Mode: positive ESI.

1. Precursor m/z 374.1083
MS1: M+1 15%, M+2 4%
over 50%	124.0394 [C6H6NO2+] 198.0762 [C9H12NO4+]
10 to 50%	106.0291 [C6H4NO+] 141.0182 [C6H5O4+] 180.0656 [C9H10NO3+] 374.1058 [C15H20NO10+ (precursor)]
up to 10%	71.0134 73.0291 78.0344 85.0289 [C4H5O2+] 95.0132 [C5H3O2+] 113.0237 [C5H5O3+] 125.0429 159.0285 199.0795 215.7652
Assignment: Ion formula C15H20NO10+; adduct and structure open. Class: Organooxygen compounds. (p = 1.00). Observed at 4.9 min. Collision energy 40.

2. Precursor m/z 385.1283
over 50%	167.0704 [C9H11O3+] 385.1285 [C21H21O7+ (precursor)]
10 to 50%	107.0496 [C7H7O+] 137.0596 [C8H9O2+] 175.0387 [C10H7O3+] 181.0496 [C9H9O4+] 181.0860 [C10H13O3+] 187.0760 [C12H11O2+] 193.0869 [C11H13O3+] 201.0547 [C12H9O3+] 207.0648 [C11H11O4+] 216.1170 217.0861 [C13H13O3+] 231.0650 [C13H11O4+] 261.0770 [C14H13O5+] 323.0915 [C19H15O5+ (loss of C2H6O2)] 367.0756 367.1194 [C21H19O6+ (loss of H2O)]
Assignment: Ion formula C21H21O7+; adduct and structure open. (p = 0.98). Observed at 5.6 min. Collision energy 40.

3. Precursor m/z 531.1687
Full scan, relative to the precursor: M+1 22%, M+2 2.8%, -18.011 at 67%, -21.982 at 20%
over 50%	531.1671 [C21H32NaO14+ (precursor)]
10 to 50%	206.0551 [C9H11NaO4+•]
up to 10%	59.0162 59.0200 169.0473 [C6H10NaO4+] 185.0419 [C6H10NaO5+] 191.0315 [C8H8NaO4+] 203.0527 [C6H12NaO6+] 207.0646 217.8721 245.0627 [C8H14NaO7+] 259.0786 [C9H16NaO7+] 331.0992 347.0953 [C12H20NaO10+] 485.1291 [C19H26NaO13+ (loss of C2H6O)] 500.1499 [C20H29NaO13+•] 501.1540 513.1258
Assignment: Ion C21H32NaO14+, likely [M+Na]+ of C21H32O14; structure open. (p = 0.97). Observed at 5.3 min. Collision energy 40.

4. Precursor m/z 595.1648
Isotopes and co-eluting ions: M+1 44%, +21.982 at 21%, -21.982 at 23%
over 50%	214.9257 295.0602 [C17H11O5+] 325.0708 [C18H13O6+] 337.0701 [C19H13O6+] 457.1124 [C23H21O10+]
10 to 50%	124.0396 188.0711 249.0618 307.0605 [C18H11O5+] 321.0754 [C19H13O5+] 349.0723 369.1125 379.0822 391.0803 409.0925 427.1006 511.1214 559.1451 [C27H27O13+ (loss of 2 H2O)]
Assignment: [M+H]+ of C27H30O15. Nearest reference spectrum Vicenin 2, O=c1cc(-c2ccc(O)cc2)oc2c(C3OC(CO)C(O)C(O)C3O)c(O)c(C3OC(CO)C(O)C(O)C3O)c(O)c12; the fit is partial, so an isomer is as likely. The spectrum does not separate it from 5,7-dihydroxy-3-(4-hydroxyphenyl)-6,8-bis[3,4,5-trihydroxy-6-(hydroxymethyl)oxan-2-yl]chromen-4-one (O=c1c(-c2ccc(O)cc2)coc2c(C3OC(CO)C(O)C(O)C3O)c(O)c(C3OC(CO)C(O)C(O)C3O)c(O)c12). Observed at 5.3 min. Collision energy 40.

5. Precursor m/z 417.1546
over 50%	167.0704 [C9H11O3+] 181.0497 [C9H9O4+] 417.1554 [C22H25O8+ (precursor)]
10 to 50%	167.0083 173.0600 [C11H9O2+] 191.0706 [C11H11O3+] 233.0808 [C13H13O4+] 387.1450 [C21H23O7+ (loss of CH2O)]
up to 10%	62.9825 104.9926 107.0495 [C7H7O+] 145.0653 [C10H9O+] 160.9825 201.0549 [C12H9O3+] 235.0970 [C13H15O4+] 300.9715 399.0645 399.1470
Assignment: Ion formula C22H25O8+; adduct and structure open. (p = 0.98). Observed at 5.5 min. Collision energy 40.

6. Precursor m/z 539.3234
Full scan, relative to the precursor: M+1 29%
over 50%	147.0441 [C9H7O2+] 191.0704 [C11H11O3+] 539.3231 [C30H43N4O5+ (precursor)]
10 to 50%	84.0814 [C5H10N+] 112.1124 [C7H14N+] 119.0495 [C8H7O+] 129.1389 [C7H17N2+] 248.1281 [C14H18NO3+] 319.2024 [C18H27N2O3+]
up to 10%	98.0966 [C6H12N+] 151.0753 [C9H11O2+] 155.1181 [C8H15N2O+] 163.0756 [C10H11O2+] 204.1028 [C12H14NO2+] 247.1442 [C14H19N2O2+] 300.9620 360.2284 [C20H30N3O3+] 375.2389 [C20H31N4O3+]
Assignment: Ion C30H43N4O5+, likely [M+H]+ of C30H42N4O5; structure open. (p = 0.93). Observed at 5.1 min. Collision energy 40.
Structure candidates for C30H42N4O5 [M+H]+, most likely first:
COc1ccc(C=CC(=O)N2CCCCNCCCNC(c3ccc(O)cc3)CC(=O)NCCC2)cc1OC (in silico) 13%
other 87%

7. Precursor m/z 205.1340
over 50%	188.0707 205.1338 [C12H17N2O+ (precursor)]
10 to 50%	58.0659 [C3H8N+ dimethyliminium] 118.0653 [C8H8N+ (loss of C4H9NO)] 146.0600 [C9H8NO+ from *Cc1c[nH]c2cccc(O)c12]
up to 10%	115.0545 [C9H7+ (loss of C3H10N2O)] 117.0698 [C9H9+ (loss of C3H8N2O)] 130.0653 [C9H8N+ indolylmethyl (quinolinium)] 132.0808 [C9H10N+ (loss of C3H7NO)] 142.0652 [C10H8N+ (loss of C2H9NO)] 143.0733 144.0809 [C10H10N+ (loss of C2H7NO)] 145.0649 159.0924 [C10H11N2+ (loss of C2H6O)] 160.0758 [C10H10NO+ (loss of C2H7N)] 170.0602 173.0598 189.0742
Assignment: Psilocin, C12H16N2O, [M+H]+, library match (level 2). SMILES CN(C)CCc1c[nH]c2cccc(O)c12 Stereochemistry is not determined. Class: Organoheterocyclic compounds / Indoles and derivatives. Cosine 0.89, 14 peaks. Observed at 5.5 min. Collision energy 40.

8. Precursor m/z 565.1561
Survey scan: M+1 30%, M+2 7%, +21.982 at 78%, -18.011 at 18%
over 50%	295.0604 [C17H11O5+] 307.0607 [C18H11O5+] 321.0756 [C19H13O5+] 325.0709 [C18H13O6+] 337.0703 [C19H13O6+] 349.0704 379.0810 391.0804 409.0916 427.1025 [C22H19O9+] 499.1235 [C25H23O11+ (loss of CH6O3)] 511.1239 [C26H23O11+ (loss of 3 H2O)] 529.1334 [C26H25O12+ (loss of 2 H2O)]
10 to 50%	121.0288 [C7H5O2+] 335.0921 [C20H15O5+] 361.0700 481.1137 [C25H21O10+ (loss of CH8O4)] 547.1426
Assignment: [M+H]+ of Isoschaftoside (C26H28O14); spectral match. O=c1cc(-c2ccc(O)cc2)oc2c(C3OC(CO)C(O)C(O)C3O)c(O)c(C3OCC(O)C(O)C3O)c(O)c12 Alternative with the same formula: Schaftoside (O=c1cc(-c2ccc(O)cc2)oc2c(C3OCC(O)C(O)C3O)c(O)c(C3OC(CO)C(O)C(O)C3O)c(O)c12). (Phenylpropanoids and polyketides / Flavonoids). Observed at 5.5 min. Collision energy 40.

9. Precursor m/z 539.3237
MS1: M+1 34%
over 50%	147.0438 [C9H7O2+] 191.0700 [C11H11O3+] 539.3224 [C30H43N4O5+ (precursor)]
10 to 50%	112.1122 [C7H14N+] 119.0492 [C8H7O+] 129.1384 [C7H17N2+] 163.0753 [C10H11O2+] 248.1279 [C14H18NO3+]
up to 10%	84.0812 [C5H10N+] 91.0545 [C7H7+] 98.0966 [C6H12N+] 151.0754 [C9H11O2+] 155.1178 [C8H15N2O+] 204.1018 [C12H14NO2+] 247.1437 [C14H19N2O2+] 319.2013 [C18H27N2O3+] 360.2277 [C20H30N3O3+] 375.2371
Assignment: Ion C30H43N4O5+, likely [M+H]+ of C30H42N4O5; structure open. (p = 0.94). Observed at 5.4 min. Collision energy 40.
Structure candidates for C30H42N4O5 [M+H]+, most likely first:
COc1ccc(C=CC(=O)N2CCCCNCCCNC(c3ccc(O)cc3)CC(=O)NCCC2)cc1OC (in silico) 13%
other 87%

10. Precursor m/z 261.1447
over 50%	84.0449 [C4H6NO+] 86.0969 [C5H12N+] 98.0968 132.1019 [C6H14NO2+]
10 to 50%	114.0916 130.0499 [C5H8NO3+] 146.0598 188.0706 198.1127 [C10H16NO3+ (loss of CH5NO2)] 244.1189 [C11H18NO5+ (loss of NH3)]
up to 10%	69.0705 72.0450 84.0814 88.0220 130.0653 132.0482 170.1178 [C9H16NO2+ (loss of C2H5NO3)] 205.0977
Assignment: [M+H]+ of C11H20N2O5. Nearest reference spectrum gamma-Glutamylleucine, CC(C)CC(NC(=O)CCC(N)C(=O)O)C(=O)O; the fit is partial, so an isomer is as likely. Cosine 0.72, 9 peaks. Observed at 5.3 min. Collision energy 40.

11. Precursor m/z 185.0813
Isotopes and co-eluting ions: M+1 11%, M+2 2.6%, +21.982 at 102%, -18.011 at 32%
over 50%	125.0597 [C7H9O2+ (loss of C2H4O2)] 153.0544 [C8H9O3+ (loss of CH4O)]
10 to 50%	110.0365 [C6H6O2+•] 139.0389 [C7H7O3+ (loss of C2H6O)] 154.0623 [C8H10O3+•] 185.0810 [C9H13O4+ (precursor)]
up to 10%	95.0131 111.0444 [C6H7O2+ (loss of C3H6O2)] 127.0391 [C6H7O3+ (loss of C3H6O)] 170.0573
Assignment: Putatively 3,4,5-Trimethoxyphenol (C9H12O4, [M+H]+): COc1cc(O)cc(OC)c1OC. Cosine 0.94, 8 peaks. Observed at 5.3 min. Collision energy 40.

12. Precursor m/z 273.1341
over 50%	127.0980 [C5H11N4+] 147.0441 [C9H7O2+]
10 to 50%	110.0715 [C5H8N3+] 119.0494 [C8H7O+] 213.1025 [C13H13N2O+ (loss of CH4N2O)] 255.1245 [C14H15N4O+ (loss of H2O)]
up to 10%	69.0452 91.0545 98.9755 126.0903 148.0476 151.0388 202.0932 213.1254 214.0850 260.0979
Assignment: Ion C14H17N4O2+, likely [M+H]+ of C14H16N4O2; structure open. Class: Cinnamic acids and derivatives. (p = 0.97). Observed at 5.1 min. Collision energy 40.

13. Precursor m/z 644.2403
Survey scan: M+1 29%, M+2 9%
over 50%	85.0290 [C4H5O2+] 145.0496 [C6H9O4+] 215.1127
10 to 50%	69.0341 [C4H5O+] 97.0289 [C5H5O2+] 109.0288 [C6H5O2+] 127.0391 [C6H7O3+] 141.0545 [C7H9O3+] 163.0605 [C6H11O5+] 267.0869 [C13H15O6+] 300.9726 325.1128 [C12H21O10+]
up to 10%	61.0291 [C2H5O2+] 91.0395 [C3H7O3+] 177.0550 [C10H9O3+] 207.0661 [C11H11O4+] 215.1381 570.7957
Assignment: Ion C25H42NO18+, likely [M+NH4]+ of C25H38O18; structure open. (p = 0.97). Observed at 4.9 min. Collision energy 40.
Structure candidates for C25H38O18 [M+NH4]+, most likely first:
COc1cc(O)ccc1OC1OC(COC2OC(COC3OC(CO)C(O)C(O)C3O)C(O)C(O)C2O)C(O)C(O)C1O 7%
COc1cc(OC2OC(COC3OC(COC4OC(CO)C(O)C(O)C4O)C(O)C(O)C3O)C(O)C(O)C2O)ccc1O 7%
COc1ccc(OC2OC(COC3OC(COC4OC(CO)C(O)C(O)C4O)C(O)C(O)C3O)C(O)C(O)C2O)cc1O 6%
other 80%

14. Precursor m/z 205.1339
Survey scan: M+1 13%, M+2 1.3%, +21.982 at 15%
over 50%	205.1335 [C12H17N2O+ (precursor)]
10 to 50%	58.0659 [C3H8N+]
up to 10%	83.9302 108.0810 145.9666 146.0596 159.0805 163.9772 177.9567 190.9967 191.9724
Assignment: Ion C12H17N2O+, likely [M+H]+ of C12H16N2O; structure open. (p = 0.93). Observed at 5.1 min. Collision energy 40.
Structure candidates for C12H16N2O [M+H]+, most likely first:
N-Methylcytisine, CN1CC2CC(C1)c1cccc(=O)n1C2 49%
other 51%

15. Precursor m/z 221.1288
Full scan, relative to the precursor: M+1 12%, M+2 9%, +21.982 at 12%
over 50%	221.1285 [C12H17N2O2+ (precursor)]
10 to 50%	58.0659 [C3H8N+]
up to 10%	74.0606 [C3H8NO+] 130.0652 [C9H8N+ (loss of C3H9NO2)] 132.0445 146.0600 148.0756 [C9H10NO+ (loss of C3H7NO)] 158.0601 [C10H8NO+ (loss of C2H9NO)] 160.0760 [C10H10NO+ (loss of C2H7NO)] 162.0546 175.0876 [C10H11N2O+ (loss of C2H6O)] 176.0707 [C10H10NO2+ (loss of C2H7N)] 204.1385
Assignment: Ion C12H17N2O2+, likely [M+H]+ of C12H16N2O2; structure open. (p = 0.78). Observed at 5.3 min. Collision energy 40.
Structure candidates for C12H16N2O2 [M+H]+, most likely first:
O=c1cccc2n1CC1CC2CN(CO)C1 46%
C[N+]1([O-])CC2CC(C1)c1cccc(=O)n1C2 3%
other 51%

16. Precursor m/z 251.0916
over 50%	233.0809 [C13H13O4+ (loss of H2O)]
10 to 50%	129.0700 [C10H9+] 174.0678 [C11H10O2+•] 175.0754 [C11H11O2+ (loss of C2H4O3)] 187.0757 [C12H11O2+ (loss of CH2O2 + H2O)] 189.0912 [C12H13O2+ (loss of CH2O3)] 215.0704 [C13H11O3+ (loss of 2 H2O)] 219.0995 233.1148 251.0902 [C13H15O5+ (precursor)]
up to 10%	131.0849 [C10H11+] 145.0642 155.0487 [C11H7O+ (loss of C2H8O4)] 157.0647 [C11H9O+ (loss of C2H6O4)] 158.0729 172.0513 177.0551 [C10H9O3+ (loss of C3H6O2)] 205.0497 [C11H9O4+ (loss of C2H6O)]
Assignment: Ion C13H15O5+, likely [M+H]+ of C13H14O5; structure open. (p = 0.91). Observed at 5.6 min. Collision energy 40.
Structure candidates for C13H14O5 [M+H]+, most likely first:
Citrinin, CC1=C2C(=COC(C)C2C)C(=O)C(C(=O)O)=C1O 35%
other 65%

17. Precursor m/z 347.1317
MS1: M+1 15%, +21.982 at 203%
over 50%	347.1305 [C13H24NaO9+ (precursor)]
10 to 50%	185.0794 [C7H14NaO4+] 301.1260 [C12H22NaO7+ (loss of CH2O2)]
up to 10%	85.0288 [C4H5O2+] 125.0596 [C7H9O2+] 130.0650 136.0622 153.0548 [C8H9O3+] 154.0626 167.0681 [C7H12NaO3+] 185.0423 [C6H10NaO5+] 189.0878 201.0226 203.0527 [C6H12NaO6+] 215.9881 285.1311 [C12H22NaO6+ (loss of CH2O3)] 300.9670 302.1288
Assignment: Ion C13H24NaO9+, likely [M+Na]+ of C13H24O9; structure open. (p = 0.96). Observed at 5.2 min. Collision energy 40.

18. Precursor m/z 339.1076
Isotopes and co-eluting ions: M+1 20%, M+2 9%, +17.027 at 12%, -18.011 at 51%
over 50%	177.0548 [C10H9O3+]
10 to 50%	117.0337 [C8H5O+] 145.0283 [C9H5O2+]
up to 10%	69.0340 81.0340 [C5H5O+] 97.0289 [C5H5O2+] 109.0289 127.0389 [C6H7O3+] 144.9928 149.0600 [C9H9O2+] 178.0580 188.0819 195.0657 [C10H11O4+] 208.0694 209.0707 213.9741 321.0963 [C16H17O7+ (loss of H2O)] 322.1397
Assignment: Ion formula C16H19O8+; adduct and structure open. Class: Cinnamic acids and derivatives. (p = 1.00). Observed at 5.3 min. Collision energy 40.

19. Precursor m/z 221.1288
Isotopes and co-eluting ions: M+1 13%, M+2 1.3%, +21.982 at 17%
over 50%	221.1282 [C12H17N2O2+ (precursor)]
10 to 50%	58.0658 [C3H8N+]
up to 10%	74.0606 [C3H8NO+] 84.9600 104.1072 121.0646 146.0600 148.0756 [C9H10NO+ (loss of C3H7NO)] 160.0757 [C10H10NO+ (loss of C2H7NO)] 162.0552 175.0872
Assignment: Ion C12H17N2O2+, likely [M+H]+ of C12H16N2O2; structure open. (p = 0.81). Observed at 4.9 min. Collision energy 40.
Structure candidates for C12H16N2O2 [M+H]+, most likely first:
O=c1cccc2n1CC1CC2CN(CO)C1 46%
C[N+]1([O-])CC2CC(C1)c1cccc(=O)n1C2 3%
other 51%

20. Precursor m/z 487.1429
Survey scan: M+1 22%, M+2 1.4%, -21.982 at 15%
over 50%	487.1421 [C19H28NaO13+ (precursor)]
up to 10%	85.0288 [C4H5O2+] 162.0287 [C7H7NaO3+•] 169.0477 [C6H10NaO4+] 185.0426 [C6H10NaO5+] 201.0378 [C6H10NaO6+] 203.0528 [C6H12NaO6+] 245.0632 [C8H14NaO7+] 259.0783 [C9H16NaO7+] 300.9488 305.0823 325.0902 [C13H18NaO8+] 331.1006 [C12H20NaO9+] 347.0944 [C12H20NaO10+]
Assignment: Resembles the [M+Na]+ spectrum of 3-[4-(beta-D-Glucopyranosyloxy)-3,5-dimethoxyphenyl]-2-propen-1-yl beta-D-glucopyranoside (COc1cc(C=CCOC2OC(CO)C(O)C(O)C2O)cc(OC)c1OC1OC(CO)C(O)C(O)C1O, m/z 557.1841); the precursor differs by -C4H6O. 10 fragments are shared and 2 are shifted. Ion C19H28NaO13+, neutral C19H28O13. The formula is firmer than the structure. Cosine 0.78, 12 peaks. Observed at 4.9 min. Collision energy 40.

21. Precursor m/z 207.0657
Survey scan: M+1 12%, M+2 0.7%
over 50%	91.0547 [C7H7+] 119.0493 [C8H7O+ (loss of C3H4O3)] 147.0441 [C9H7O2+ (loss of C2H4O2)] 175.0391 [C10H7O3+ (loss of CH4O)] 207.0654 [C11H11O4+ (precursor)]
10 to 50%	179.0704 [C10H11O3+ (loss of CO)]
up to 10%	95.0861 123.0809 [C8H11O+ (loss of C3O3)] 132.0208 136.0521 146.0363 147.0797 149.0235 [C8H5O3+ (loss of C3H6O)] 149.0963 157.0402 164.0469 189.1275 192.0420
Assignment: Ion formula C11H11O4+; adduct and structure open. Class: Cinnamic acids and derivatives. (p = 1.00). Observed at 5.5 min. Collision energy 40.

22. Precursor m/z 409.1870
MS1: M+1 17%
over 50%	146.0600 [C9H8NO+] 188.0706 [C11H10NO2+] 205.0973 [C11H13N2O2+]
10 to 50%	118.0652 [C8H8N+]
up to 10%	132.0807 [C9H10N+] 144.0808 [C10H10N+] 147.0636 159.0915 [C10H11N2+] 170.0599 189.0742 206.1012 215.9805 320.0807
Assignment: Ion formula C22H25N4O4+; adduct and structure open. Class: Indoles and derivatives. (p = 0.99). Observed at 5.2 min. Collision energy 40.

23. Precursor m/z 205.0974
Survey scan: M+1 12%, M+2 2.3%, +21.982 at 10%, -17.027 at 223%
over 50%	146.0600 [C9H8NO+ (loss of C2H5NO)] 188.0707 [C11H10NO2+ (loss of NH3)]
10 to 50%	118.0654 [C8H8N+ (loss of C3H5NO2)] 144.0809 [C10H10N+ (loss of CH3NO2)]
up to 10%	58.0659 121.0647 132.0808 [C9H10N+ (loss of C2H3NO2)] 142.0650 [C10H8N+ (loss of CH5NO2)] 143.0729 159.0920 [C10H11N2+ (loss of CH2O2)] 170.0601 [C11H8NO+ (loss of H2O + NH3)] 205.0978 [C11H13N2O2+ (precursor)]
Assignment: [M+H]+ of Tryptophan (C11H12N2O2); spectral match. NC(Cc1c[nH]c2ccccc12)C(=O)O The spectrum does not separate it from O=C(O)CNCc1c[nH]c2ccccc12. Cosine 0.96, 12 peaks. Observed at 5.4 min. Collision energy 40.

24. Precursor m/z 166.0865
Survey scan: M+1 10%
over 50%	120.0807 [C8H10N+ (loss of CH2O2)]
up to 10%	84.9603 103.0546 [C8H7+ (loss of CH5NO2)] 104.9485 106.9640 107.0495 121.0845 131.0493 166.0862 [C9H12NO2+ (precursor)]
Assignment: Ion formula C9H12NO2+; adduct and structure open. Class: Carboxylic acids and derivatives. (p = 1.00). Observed at 4.9 min. Collision energy 40.

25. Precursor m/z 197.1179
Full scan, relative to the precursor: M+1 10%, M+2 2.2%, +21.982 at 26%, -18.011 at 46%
over 50%	151.0389 179.1066 [C11H15O2+ (loss of H2O)] 197.1166 [C11H17O3+ (precursor)]
10 to 50%	105.0702 [C8H9+ (loss of C3H8O3)] 107.0858 [C8H11+ (loss of C3H6O3)] 125.0597 [C7H9O2+ (loss of C4H8O)] 133.1012 [C10H13+ (loss of CH2O2 + H2O)] 135.1168 [C10H15+ (loss of CH2O3)] 161.0960 [C11H13O+ (loss of 2 H2O)] 179.0703
up to 10%	73.0278 [C3H5O2+] 91.0534 93.0690 95.0483 109.0651 [C7H9O+ (loss of C4H8O2)] 137.0598 [C8H9O2+ (loss of C3H8O)] 137.0961 [C9H13O+ (loss of C2H4O2)] 182.0576
Assignment: Ion formula C11H17O3+; adduct and structure open. (p = 1.00). Observed at 5.4 min. Collision energy 40.
Structure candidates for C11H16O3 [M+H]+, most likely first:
Loliolide, CC1(C)CC(O)CC2(C)OC(=O)C=C12 19%
other 81%

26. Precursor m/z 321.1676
over 50%	321.1671 [C16H26NaO5+ (precursor)]
10 to 50%	109.0650 [C7H9O+]
up to 10%	55.0549 [C4H7+] 69.0704 [C5H9+] 81.0704 [C6H9+] 93.0703 [C7H9+] 95.0496 [C6H7O+] 95.0859 [C7H11+] 105.0700 [C8H9+] 107.0855 [C8H11+] 109.1014 [C8H13+] 111.0807 [C7H11O+] 121.1011 [C9H13+] 123.1169 [C9H15+] 177.0549 289.1412 [C15H22NaO4+ (loss of CH4O)] 303.1568 [C16H24NaO4+ (loss of H2O)] 303.2303
Assignment: Ion C16H26NaO5+, likely [M+Na]+ of C16H26O5; structure open. (p = 0.94). Observed at 5.7 min. Collision energy 40.

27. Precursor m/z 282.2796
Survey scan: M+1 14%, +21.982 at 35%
over 50%	282.2791 [C18H36NO+ (precursor)]
10 to 50%	55.0550 [C4H7+] 57.0706 [C4H9+] 69.0705 [C5H9+] 81.0703 [C6H9+] 83.0861 [C6H11+] 95.0861 [C7H11+] 97.1015 [C7H13+] 120.0447 120.0810 121.0286 247.2423 [C18H31+ (loss of H2O + NH3)] 265.2527 [C18H33O+ (loss of NH3)]
up to 10%	71.0862 [C5H11+] 114.0912 [C6H12NO+] 121.1014 [C9H13+] 135.1169 [C10H15+] 264.0941
Assignment: Ion formula C18H36NO+; adduct and structure open. Class: Fatty Acyls. (p = 0.98). Observed at 5.5 min. Collision energy 40.

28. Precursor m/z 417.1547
over 50%	167.0704 [C9H11O3+] 181.0497 [C9H9O4+]
10 to 50%	173.0599 [C11H9O2+] 191.0705 [C11H11O3+] 387.1437 [C21H23O7+ (loss of CH2O)] 417.1512 [C22H25O8+ (precursor)]
up to 10%	79.0550 107.0497 [C7H7O+] 117.0700 123.0440 [C7H7O2+] 145.0648 [C10H9O+] 153.0547 163.0749 168.0737 205.0861 233.0811 [C13H13O4+] 235.0976 399.1416
Assignment: Ion formula C22H25O8+; adduct and structure open. Class: Furanoid lignans. (p = 0.99). Observed at 5.7 min. Collision energy 40.
Structure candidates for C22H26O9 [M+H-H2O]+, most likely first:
Ciwujiatone, COc1cc(C(=O)C2COC(c3cc(OC)c(O)c(OC)c3)C2CO)cc(OC)c1O 34%
other 66%

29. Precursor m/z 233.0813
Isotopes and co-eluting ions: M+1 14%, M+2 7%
over 50%	233.0814 [C13H13O4+ (precursor)]
10 to 50%	117.0704 [C9H9+] 129.0701 [C10H9+] 145.0648 [C10H9O+ (loss of C3H4O3)] 146.0822 157.0649 [C11H9O+ (loss of C2H4O3)] 172.0517 [C11H8O2+•] 174.0689 [C11H10O2+•] 175.0757 [C11H11O2+ (loss of C2H2O2)] 187.0751 [C12H11O2+ (loss of CH2O2)] 189.0912 [C12H13O2+ (loss of CO2)] 215.0699 [C13H11O3+ (loss of H2O)]
up to 10%	116.0709 128.0620 [C10H8+•] 131.0856 [C10H11+] 158.0729 [C11H10O+•] 173.0600 [C11H9O2+ (loss of C2H4O2)] 201.0552 [C12H9O3+ (loss of CH4O)]
Assignment: Ion formula C13H13O4+; adduct and structure open. (p = 0.98). Observed at 5.6 min. Collision energy 40.

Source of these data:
Species: Triticum aestivum
Instrument: Thermo Q Exactive HF-X Orbitrap
Material: grain
Extract: 80% methanol
Strain: Zhengmai 7698
Method: positive polarity, C18
Run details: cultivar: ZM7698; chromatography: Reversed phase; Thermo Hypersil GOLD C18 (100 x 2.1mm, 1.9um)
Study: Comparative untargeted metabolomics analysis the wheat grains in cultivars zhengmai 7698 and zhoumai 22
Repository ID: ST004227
